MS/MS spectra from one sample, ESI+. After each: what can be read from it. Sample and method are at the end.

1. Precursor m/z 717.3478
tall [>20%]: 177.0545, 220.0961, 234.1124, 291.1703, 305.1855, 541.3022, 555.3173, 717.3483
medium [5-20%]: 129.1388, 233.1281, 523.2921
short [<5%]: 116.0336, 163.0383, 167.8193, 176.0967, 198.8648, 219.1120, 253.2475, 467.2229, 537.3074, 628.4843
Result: C39H49N4O9+; most likely C39H48N4O9 as [M+H]+. No structure assigned. It comes off at 285 s.
Fragment ions: 116.0336 C4H6NO3+; 129.1388 C7H17N2+; 163.0383 C9H7O3+; 177.0545 C10H9O3+; 219.1120 C12H15N2O2+; 220.0961 C12H14NO3+; 233.1281 C13H17N2O2+; 234.1124 C13H16NO3+; 291.1703 C16H23N2O3+; 305.1855 C17H25N2O3+; 467.2229 C31H31O4+; 541.3022 C29H41N4O6+ (C10H8O3 lost); 555.3173 C30H43N4O6+ (C9H6O3 lost); 717.3483 C39H49N4O9+ (precursor)
Ranked candidates for C39H48N4O9 [M+H]+: COc1cc(C=CC(=O)NCCCNCCCCN(CCCNC(=O)C=Cc2ccc(O)c(OC)c2)C(=O)C=Cc2ccc(O)c(O)c2)ccc1O (in silico): 0.15; COc1cc(C=CC(=O)C(CCNCCCCNCCCN)N(C(=O)C=Cc2ccc(O)c(O)c2)C(=O)C=Cc2ccc(O)c(OC)c2)ccc1O: 0.05; COc1cc(C=CC(=O)NCCCNCCCCN(CCCNC(=O)C=Cc2ccc(O)c(O)c2)C(=O)C=Cc2ccc(O)c(OC)c2)ccc1O (in silico): 0.03; none of these: 0.77

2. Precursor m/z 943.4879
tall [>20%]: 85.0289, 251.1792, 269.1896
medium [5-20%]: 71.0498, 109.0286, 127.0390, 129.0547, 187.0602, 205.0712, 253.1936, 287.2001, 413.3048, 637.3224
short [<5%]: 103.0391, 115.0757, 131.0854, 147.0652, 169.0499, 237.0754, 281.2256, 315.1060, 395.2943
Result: C47H75O19+; most likely C47H74O19 as [M+H]+. No structure assigned. Likely class: Steroids and steroid derivatives. It comes off at 286 s.
Fragment ions: 71.0498 C4H7O+; 85.0289 C4H5O2+; 103.0391 C4H7O3+; 109.0286 C6H5O2+; 127.0390 C6H7O3+; 129.0547 C6H9O3+; 169.0499 C8H9O4+; 187.0602 C8H11O5+; 205.0712 C8H13O6+; 251.1792 C19H23+; 269.1896 C19H25O+; 287.2001 C19H27O2+; 395.2943 C27H39O2+; 413.3048 C27H41O3+; 637.3224 C33H49O12+

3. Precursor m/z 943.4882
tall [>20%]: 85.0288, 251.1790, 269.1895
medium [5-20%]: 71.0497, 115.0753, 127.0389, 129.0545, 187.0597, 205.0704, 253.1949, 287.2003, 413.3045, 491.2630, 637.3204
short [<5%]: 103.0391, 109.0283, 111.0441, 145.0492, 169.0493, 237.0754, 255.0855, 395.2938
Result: C47H75O19+; most likely C47H74O19 as [M+H]+. No structure assigned. It comes off at 288 s.
Fragment ions: 71.0497 C4H7O+; 85.0288 C4H5O2+; 103.0391 C4H7O3+; 109.0283 C6H5O2+; 115.0753 C6H11O2+; 127.0389 C6H7O3+; 129.0545 C6H9O3+; 169.0493 C8H9O4+; 187.0597 C8H11O5+; 205.0704 C8H13O6+; 237.0754 C12H13O5+; 251.1790 C19H23+; 253.1949 C19H25+; 269.1895 C19H25O+; 287.2003 C19H27O2+; 395.2938 C27H39O2+; 413.3045 C27H41O3+; 491.2630 C27H39O8+; 637.3204 C33H49O12+

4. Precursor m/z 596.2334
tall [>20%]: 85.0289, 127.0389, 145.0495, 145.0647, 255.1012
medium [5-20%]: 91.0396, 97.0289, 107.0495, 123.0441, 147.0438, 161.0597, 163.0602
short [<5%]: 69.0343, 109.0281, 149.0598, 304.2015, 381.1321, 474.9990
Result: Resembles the [M+NH4]+ spectrum of Glucopyranoside, 2-hydroxy-4-(2-propen-1-yl)phenyl 6-O-beta-D-glucopyranosyl- (CC=Cc1ccc(OC2OC(COC3OC(CO)C(O)C(O)C3O)C(O)C(O)C2O)c(O)c1, m/z 492.2076); the precursor differs by +C7H4O. Formula C28H34O13, [M+NH4]+. Treat the relationship as a lead only. It comes off at 288 s.
Fragment ions: 69.0343 C4H5O+; 85.0289 C4H5O2+; 91.0396 C3H7O3+; 97.0289 C5H5O2+; 109.0281 C6H5O2+; 123.0441 C7H7O2+; 127.0389 C6H7O3+; 145.0495 C6H9O4+; 145.0647 C10H9O+; 147.0438 C9H7O2+; 149.0598 C9H9O2+; 161.0597 C10H9O2+; 163.0602 C6H11O5+; 255.1012 C16H15O3+

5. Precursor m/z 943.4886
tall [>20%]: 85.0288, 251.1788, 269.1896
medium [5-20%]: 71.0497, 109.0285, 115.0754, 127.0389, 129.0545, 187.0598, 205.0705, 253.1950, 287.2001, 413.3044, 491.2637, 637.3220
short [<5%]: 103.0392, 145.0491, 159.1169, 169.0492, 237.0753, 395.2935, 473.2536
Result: C47H75O19+; most likely C47H74O19 as [M+H]+. No structure assigned. It comes off at 289 s.
Fragment ions: 71.0497 C4H7O+; 85.0288 C4H5O2+; 103.0392 C4H7O3+; 109.0285 C6H5O2+; 115.0754 C6H11O2+; 127.0389 C6H7O3+; 129.0545 C6H9O3+; 145.0491 C6H9O4+; 159.1169 C12H15+; 169.0492 C8H9O4+; 187.0598 C8H11O5+; 205.0705 C8H13O6+; 237.0753 C12H13O5+; 251.1788 C19H23+; 253.1950 C19H25+; 269.1896 C19H25O+; 287.2001 C19H27O2+; 413.3044 C27H41O3+; 473.2536 C27H37O7+; 491.2637 C27H39O8+; 637.3220 C33H49O12+

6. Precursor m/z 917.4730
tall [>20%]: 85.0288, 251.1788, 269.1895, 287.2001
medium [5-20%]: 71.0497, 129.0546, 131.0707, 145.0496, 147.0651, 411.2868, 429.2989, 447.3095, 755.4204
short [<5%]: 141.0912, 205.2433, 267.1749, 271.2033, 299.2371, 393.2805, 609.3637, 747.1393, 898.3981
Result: C45H73O19+; most likely C45H72O19 as [M+H]+. No structure assigned. It comes off at 290 s.
Fragment ions: 71.0497 C4H7O+; 85.0288 C4H5O2+; 129.0546 C6H9O3+; 131.0707 C6H11O3+; 145.0496 C6H9O4+; 147.0651 C6H11O4+; 251.1788 C19H23+; 269.1895 C19H25O+; 287.2001 C19H27O2+; 299.2371 C21H31O+; 429.2989 C27H41O4+; 447.3095 C27H43O5+; 609.3637 C33H53O10+; 755.4204 C39H63O14+ (C6H10O5 lost)

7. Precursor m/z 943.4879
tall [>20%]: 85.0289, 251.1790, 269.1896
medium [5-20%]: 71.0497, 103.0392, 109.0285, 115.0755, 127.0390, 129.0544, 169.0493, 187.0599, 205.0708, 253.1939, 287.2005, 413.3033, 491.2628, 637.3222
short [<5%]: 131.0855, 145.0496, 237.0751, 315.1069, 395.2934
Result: C47H75O19+; most likely C47H74O19 as [M+H]+. No structure assigned. It comes off at 290 s.
Fragment ions: 71.0497 C4H7O+; 85.0289 C4H5O2+; 103.0392 C4H7O3+; 109.0285 C6H5O2+; 115.0755 C6H11O2+; 127.0390 C6H7O3+; 129.0544 C6H9O3+; 169.0493 C8H9O4+; 187.0599 C8H11O5+; 205.0708 C8H13O6+; 237.0751 C12H13O5+; 251.1790 C19H23+; 269.1896 C19H25O+; 287.2005 C19H27O2+; 395.2934 C27H39O2+; 491.2628 C27H39O8+; 637.3222 C33H49O12+

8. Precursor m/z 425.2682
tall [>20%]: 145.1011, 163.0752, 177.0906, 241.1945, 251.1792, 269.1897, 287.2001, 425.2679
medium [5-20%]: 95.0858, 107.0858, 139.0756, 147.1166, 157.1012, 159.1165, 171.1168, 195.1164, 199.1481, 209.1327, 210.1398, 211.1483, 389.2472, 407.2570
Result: Ion formula C27H37O4+; adduct and structure open. It comes off at 290 s.
Fragment ions: 95.0858 C7H11+; 107.0858 C8H11+; 139.0756 C8H11O2+; 145.1011 C11H13+; 147.1166 C11H15+; 157.1012 C12H13+; 159.1165 C12H15+; 163.0752 C10H11O2+; 171.1168 C13H15+; 177.0906 C11H13O2+; 195.1164 C15H15+; 199.1481 C15H19+; 209.1327 C16H17+; 210.1398 C16H18+•; 211.1483 C16H19+; 241.1945 C18H25+ (C9H12O4 lost); 251.1792 C19H23+ (C8H14O4 lost); 269.1897 C19H25O+ (C8H12O3 lost); 287.2001 C19H27O2+ (C8H10O2 lost); 389.2472 C27H33O2+ (2 H2O lost); 407.2570 C27H35O3+ (H2O lost); 425.2679 C27H37O4+ (precursor)

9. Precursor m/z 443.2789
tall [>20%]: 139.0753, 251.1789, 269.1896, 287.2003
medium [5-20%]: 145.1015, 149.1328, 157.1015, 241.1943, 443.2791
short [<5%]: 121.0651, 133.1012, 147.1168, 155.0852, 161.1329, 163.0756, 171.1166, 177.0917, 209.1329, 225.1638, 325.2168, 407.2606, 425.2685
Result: Ion formula C27H39O5+; adduct and structure open. It comes off at 290 s.
Fragment ions: 121.0651 C8H9O+; 139.0753 C8H11O2+; 145.1015 C11H13+; 149.1328 C11H17+; 157.1015 C12H13+; 225.1638 C17H21+; 241.1943 C18H25+; 251.1789 C19H23+ (C8H16O5 lost); 269.1896 C19H25O+ (C8H14O4 lost); 287.2003 C19H27O2+ (C8H12O3 lost); 443.2791 C27H39O5+ (precursor)

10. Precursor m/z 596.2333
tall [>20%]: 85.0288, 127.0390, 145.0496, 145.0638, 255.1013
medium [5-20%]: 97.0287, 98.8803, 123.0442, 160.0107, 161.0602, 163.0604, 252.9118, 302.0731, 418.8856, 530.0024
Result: C28H38NO13+; most likely C28H34O13 as [M+NH4]+. No structure assigned. It comes off at 291 s.
Fragment ions: 85.0288 C4H5O2+; 97.0287 C5H5O2+; 123.0442 C7H7O2+; 127.0390 C6H7O3+; 145.0496 C6H9O4+; 161.0602 C10H9O2+; 163.0604 C6H11O5+; 255.1013 C16H15O3+

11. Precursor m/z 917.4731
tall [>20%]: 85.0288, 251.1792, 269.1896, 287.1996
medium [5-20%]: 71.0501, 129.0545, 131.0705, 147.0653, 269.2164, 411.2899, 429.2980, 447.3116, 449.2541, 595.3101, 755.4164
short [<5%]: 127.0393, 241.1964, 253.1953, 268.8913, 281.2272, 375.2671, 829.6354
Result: C45H73O19+; most likely C45H72O19 as [M+H]+. No structure assigned. Likely class: Steroids and steroid derivatives. It comes off at 291 s.
Fragment ions: 71.0501 C4H7O+; 85.0288 C4H5O2+; 127.0393 C6H7O3+; 129.0545 C6H9O3+; 131.0705 C6H11O3+; 147.0653 C6H11O4+; 251.1792 C19H23+; 253.1953 C19H25+; 269.1896 C19H25O+; 281.2272 C21H29+; 411.2899 C27H39O3+; 447.3116 C27H43O5+; 449.2541 C25H37O7+; 595.3101 C31H47O11+

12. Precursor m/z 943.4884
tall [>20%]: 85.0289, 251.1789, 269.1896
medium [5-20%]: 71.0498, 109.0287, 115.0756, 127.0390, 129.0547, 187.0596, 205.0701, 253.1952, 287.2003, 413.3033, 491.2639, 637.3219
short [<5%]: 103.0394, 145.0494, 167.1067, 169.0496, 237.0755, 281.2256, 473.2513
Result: C47H75O19+; most likely C47H74O19 as [M+H]+. No structure assigned. It comes off at 291 s.
Fragment ions: 71.0498 C4H7O+; 85.0289 C4H5O2+; 103.0394 C4H7O3+; 109.0287 C6H5O2+; 115.0756 C6H11O2+; 127.0390 C6H7O3+; 129.0547 C6H9O3+; 145.0494 C6H9O4+; 167.1067 C10H15O2+; 169.0496 C8H9O4+; 187.0596 C8H11O5+; 205.0701 C8H13O6+; 237.0755 C12H13O5+; 251.1789 C19H23+; 253.1952 C19H25+; 269.1896 C19H25O+; 281.2256 C21H29+; 287.2003 C19H27O2+; 491.2639 C27H39O8+; 637.3219 C33H49O12+

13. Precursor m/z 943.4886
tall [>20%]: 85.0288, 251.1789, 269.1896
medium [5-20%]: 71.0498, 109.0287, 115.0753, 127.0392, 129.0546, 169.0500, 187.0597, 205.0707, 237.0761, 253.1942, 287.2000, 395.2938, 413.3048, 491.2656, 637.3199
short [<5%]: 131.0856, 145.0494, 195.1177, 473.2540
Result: C47H75O19+; most likely C47H74O19 as [M+H]+. No structure assigned. Likely class: Steroids and steroid derivatives. It comes off at 293 s.
Fragment ions: 71.0498 C4H7O+; 85.0288 C4H5O2+; 109.0287 C6H5O2+; 115.0753 C6H11O2+; 127.0392 C6H7O3+; 129.0546 C6H9O3+; 131.0856 C10H11+; 145.0494 C6H9O4+; 169.0500 C8H9O4+; 187.0597 C8H11O5+; 195.1177 C15H15+; 205.0707 C8H13O6+; 237.0761 C12H13O5+; 251.1789 C19H23+; 269.1896 C19H25O+; 287.2000 C19H27O2+; 395.2938 C27H39O2+; 413.3048 C27H41O3+; 473.2540 C27H37O7+; 491.2656 C27H39O8+

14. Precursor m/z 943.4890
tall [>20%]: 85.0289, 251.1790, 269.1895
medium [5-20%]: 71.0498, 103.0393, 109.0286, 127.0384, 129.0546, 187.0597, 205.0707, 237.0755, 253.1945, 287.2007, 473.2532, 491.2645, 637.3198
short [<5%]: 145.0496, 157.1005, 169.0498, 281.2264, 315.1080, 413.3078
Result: C47H75O19+; most likely C47H74O19 as [M+H]+. No structure assigned. Likely class: Steroids and steroid derivatives. It comes off at 294 s.
Fragment ions: 71.0498 C4H7O+; 85.0289 C4H5O2+; 103.0393 C4H7O3+; 109.0286 C6H5O2+; 127.0384 C6H7O3+; 129.0546 C6H9O3+; 145.0496 C6H9O4+; 157.1005 C12H13+; 169.0498 C8H9O4+; 187.0597 C8H11O5+; 205.0707 C8H13O6+; 237.0755 C12H13O5+; 251.1790 C19H23+; 253.1945 C19H25+; 269.1895 C19H25O+; 281.2264 C21H29+; 287.2007 C19H27O2+; 473.2532 C27H37O7+; 491.2645 C27H39O8+

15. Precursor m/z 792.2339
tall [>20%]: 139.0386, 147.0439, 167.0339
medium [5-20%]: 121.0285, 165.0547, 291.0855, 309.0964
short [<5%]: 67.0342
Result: C36H42NO19+; most likely C36H38O19 as [M+NH4]+. No structure assigned. It comes off at 294 s.
Fragment ions: 121.0285 C7H5O2+; 139.0386 C7H7O3+; 147.0439 C9H7O2+; 165.0547 C9H9O3+; 167.0339 C8H7O4+; 309.0964 C15H17O7+

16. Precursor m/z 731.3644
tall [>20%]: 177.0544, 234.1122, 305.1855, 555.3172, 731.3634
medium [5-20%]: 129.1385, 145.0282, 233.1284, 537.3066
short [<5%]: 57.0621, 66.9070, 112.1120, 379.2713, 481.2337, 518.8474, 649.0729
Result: C40H51N4O9+; most likely C40H50N4O9 as [M+H]+. No structure assigned. Likely class: Cinnamic acids and derivatives. It comes off at 295 s.
Fragment ions: 129.1385 C7H17N2+; 145.0282 C9H5O2+; 177.0544 C10H9O3+; 233.1284 C13H17N2O2+; 234.1122 C13H16NO3+; 305.1855 C17H25N2O3+; 555.3172 C30H43N4O6+ (C10H8O3 lost); 731.3634 C40H51N4O9+ (precursor)
Ranked candidates for C40H50N4O9 [M+H]+: COc1cc(C=CC(=O)NCCCNCCCCN(CCCNC(=O)C=Cc2ccc(O)c(OC)c2)C(=O)C=Cc2ccc(O)c(OC)c2)ccc1O (in silico): 0.21; none of these: 0.79

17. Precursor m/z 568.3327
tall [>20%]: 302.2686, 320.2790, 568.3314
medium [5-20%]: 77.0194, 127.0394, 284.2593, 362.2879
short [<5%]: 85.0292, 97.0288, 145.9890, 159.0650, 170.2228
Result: C26H50NO12+; most likely C26H49NO12 as [M+H]+. No structure assigned. It comes off at 295 s.
Fragment ions: 85.0292 C4H5O2+; 97.0288 C5H5O2+; 127.0394 C6H7O3+; 159.0650 C7H11O4+; 284.2593 C17H34NO2+; 302.2686 C17H36NO3+; 320.2790 C17H38NO4+; 568.3314 C26H50NO12+ (precursor)

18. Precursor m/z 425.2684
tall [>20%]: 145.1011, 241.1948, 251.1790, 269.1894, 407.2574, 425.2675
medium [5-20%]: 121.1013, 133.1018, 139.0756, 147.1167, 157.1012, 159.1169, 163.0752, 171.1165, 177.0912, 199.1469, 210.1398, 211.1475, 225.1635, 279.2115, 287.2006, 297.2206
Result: Ion formula C27H37O4+; adduct and structure open. It comes off at 295 s.
Fragment ions: 121.1013 C9H13+; 133.1018 C10H13+; 139.0756 C8H11O2+; 145.1011 C11H13+; 147.1167 C11H15+; 157.1012 C12H13+; 159.1169 C12H15+; 163.0752 C10H11O2+; 171.1165 C13H15+; 177.0912 C11H13O2+; 210.1398 C16H18+•; 211.1475 C16H19+; 225.1635 C17H21+; 241.1948 C18H25+ (C9H12O4 lost); 251.1790 C19H23+ (C8H14O4 lost); 269.1894 C19H25O+ (C8H12O3 lost); 279.2115 C21H27+ (C6H10O4 lost); 287.2006 C19H27O2+ (C8H10O2 lost); 297.2206 C21H29O+ (C6H8O3 lost); 407.2574 C27H35O3+ (H2O lost); 425.2675 C27H37O4+ (precursor)

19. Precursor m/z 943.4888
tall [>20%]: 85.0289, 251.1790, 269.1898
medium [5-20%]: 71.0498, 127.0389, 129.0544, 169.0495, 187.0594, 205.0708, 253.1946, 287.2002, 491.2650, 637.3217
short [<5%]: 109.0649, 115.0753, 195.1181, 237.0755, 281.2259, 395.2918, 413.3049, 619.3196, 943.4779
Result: C47H75O19+; most likely C47H74O19 as [M+H]+. No structure assigned. It comes off at 295 s.
Fragment ions: 71.0498 C4H7O+; 85.0289 C4H5O2+; 115.0753 C6H11O2+; 127.0389 C6H7O3+; 129.0544 C6H9O3+; 169.0495 C8H9O4+; 187.0594 C8H11O5+; 205.0708 C8H13O6+; 237.0755 C12H13O5+; 251.1790 C19H23+; 253.1946 C19H25+; 269.1898 C19H25O+; 287.2002 C19H27O2+; 413.3049 C27H41O3+; 491.2650 C27H39O8+; 619.3196 C26H51O16+; 637.3217 C33H49O12+

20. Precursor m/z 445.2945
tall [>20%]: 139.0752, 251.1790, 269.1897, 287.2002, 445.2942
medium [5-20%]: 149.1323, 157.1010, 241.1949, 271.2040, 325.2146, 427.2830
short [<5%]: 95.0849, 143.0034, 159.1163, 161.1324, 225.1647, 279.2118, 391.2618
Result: Ion formula C27H41O5+; adduct and structure open. Likely class: Steroids and steroid derivatives. It comes off at 295 s.
Fragment ions: 139.0752 C8H11O2+; 149.1323 C11H17+; 157.1010 C12H13+; 161.1324 C12H17+; 241.1949 C18H25+; 251.1790 C19H23+ (C8H18O5 lost); 269.1897 C19H25O+ (C8H16O4 lost); 287.2002 C19H27O2+ (C8H14O3 lost); 445.2942 C27H41O5+ (precursor)

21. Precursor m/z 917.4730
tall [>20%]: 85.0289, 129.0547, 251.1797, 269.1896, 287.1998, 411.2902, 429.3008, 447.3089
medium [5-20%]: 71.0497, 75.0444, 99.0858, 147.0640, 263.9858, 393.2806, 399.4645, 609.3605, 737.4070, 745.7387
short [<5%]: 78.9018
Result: C45H73O19+; most likely C45H72O19 as [M+H]+. No structure assigned. It comes off at 296 s.
Fragment ions: 71.0497 C4H7O+; 75.0444 C3H7O2+; 85.0289 C4H5O2+; 129.0547 C6H9O3+; 251.1797 C19H23+; 269.1896 C19H25O+; 287.1998 C19H27O2+; 411.2902 C27H39O3+; 429.3008 C27H41O4+

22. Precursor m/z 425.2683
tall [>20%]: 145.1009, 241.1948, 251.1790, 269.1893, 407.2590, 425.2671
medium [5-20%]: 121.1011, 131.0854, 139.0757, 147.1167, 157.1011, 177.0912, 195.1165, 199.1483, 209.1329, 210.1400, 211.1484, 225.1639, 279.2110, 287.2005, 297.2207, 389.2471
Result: Ion formula C27H37O4+; adduct and structure open. It comes off at 296 s.
Fragment ions: 121.1011 C9H13+; 131.0854 C10H11+; 139.0757 C8H11O2+; 145.1009 C11H13+; 147.1167 C11H15+; 157.1011 C12H13+; 177.0912 C11H13O2+; 195.1165 C15H15+; 199.1483 C15H19+; 209.1329 C16H17+; 210.1400 C16H18+•; 211.1484 C16H19+; 225.1639 C17H21+; 241.1948 C18H25+ (C9H12O4 lost); 251.1790 C19H23+ (C8H14O4 lost); 269.1893 C19H25O+ (C8H12O3 lost); 279.2110 C21H27+ (C6H10O4 lost); 287.2005 C19H27O2+ (C8H10O2 lost); 297.2207 C21H29O+ (C6H8O3 lost); 389.2471 C27H33O2+ (2 H2O lost); 407.2590 C27H35O3+ (H2O lost); 425.2671 C27H37O4+ (precursor)

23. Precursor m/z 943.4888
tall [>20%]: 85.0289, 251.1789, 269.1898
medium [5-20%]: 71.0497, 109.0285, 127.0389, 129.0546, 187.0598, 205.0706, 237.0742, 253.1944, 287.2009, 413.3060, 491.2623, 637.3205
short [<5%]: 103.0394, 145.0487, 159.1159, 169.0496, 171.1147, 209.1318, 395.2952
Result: C47H75O19+; most likely C47H74O19 as [M+H]+. No structure assigned. It comes off at 297 s.
Fragment ions: 71.0497 C4H7O+; 85.0289 C4H5O2+; 103.0394 C4H7O3+; 109.0285 C6H5O2+; 127.0389 C6H7O3+; 129.0546 C6H9O3+; 145.0487 C6H9O4+; 169.0496 C8H9O4+; 187.0598 C8H11O5+; 205.0706 C8H13O6+; 209.1318 C16H17+; 251.1789 C19H23+; 253.1944 C19H25+; 269.1898 C19H25O+; 287.2009 C19H27O2+; 413.3060 C27H41O3+; 637.3205 C33H49O12+

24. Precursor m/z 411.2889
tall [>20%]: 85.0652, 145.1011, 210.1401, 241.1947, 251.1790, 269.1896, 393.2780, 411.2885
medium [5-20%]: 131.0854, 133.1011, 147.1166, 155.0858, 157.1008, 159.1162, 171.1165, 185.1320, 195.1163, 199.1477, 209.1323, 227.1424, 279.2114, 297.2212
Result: Ion formula C27H39O3+; adduct and structure open. It comes off at 297 s.
Fragment ions: 85.0652 C5H9O+; 131.0854 C10H11+; 133.1011 C10H13+; 145.1011 C11H13+; 147.1166 C11H15+; 155.0858 C12H11+; 157.1008 C12H13+; 159.1162 C12H15+; 171.1165 C13H15+; 185.1320 C14H17+; 195.1163 C15H15+; 199.1477 C15H19+; 209.1323 C16H17+; 210.1401 C16H18+•; 227.1424 C16H19O+ (C11H20O2 lost); 241.1947 C18H25+ (C9H14O3 lost); 251.1790 C19H23+ (C8H16O3 lost); 269.1896 C19H25O+ (C8H14O2 lost); 279.2114 C21H27+ (C6H12O3 lost); 297.2212 C21H29O+ (C6H10O2 lost); 393.2780 C27H37O2+ (H2O lost); 411.2885 C27H39O3+ (precursor)

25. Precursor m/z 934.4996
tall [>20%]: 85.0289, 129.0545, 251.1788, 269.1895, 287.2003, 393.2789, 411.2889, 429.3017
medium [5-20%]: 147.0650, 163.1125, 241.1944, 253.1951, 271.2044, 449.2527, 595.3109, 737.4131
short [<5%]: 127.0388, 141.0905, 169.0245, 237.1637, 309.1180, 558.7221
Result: Ion formula C45H76NO19+; adduct and structure open. Likely class: Steroids and steroid derivatives. It comes off at 297 s.
Fragment ions: 85.0289 C4H5O2+; 127.0388 C6H7O3+; 129.0545 C6H9O3+; 141.0905 C8H13O2+; 147.0650 C6H11O4+; 163.1125 C11H15O+; 237.1637 C18H21+; 241.1944 C18H25+; 251.1788 C19H23+; 253.1951 C19H25+; 269.1895 C19H25O+; 287.2003 C19H27O2+; 309.1180 C12H21O9+; 393.2789 C27H37O2+; 411.2889 C27H39O3+; 429.3017 C30H39NO+•; 449.2527 C25H37O7+; 595.3109 C31H47O11+

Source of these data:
Species: Ruscus aculeatus
Mass spectrometer: Orbitrap Fusion
Material: flower
Setting: botanical garden, adult live plants
Project: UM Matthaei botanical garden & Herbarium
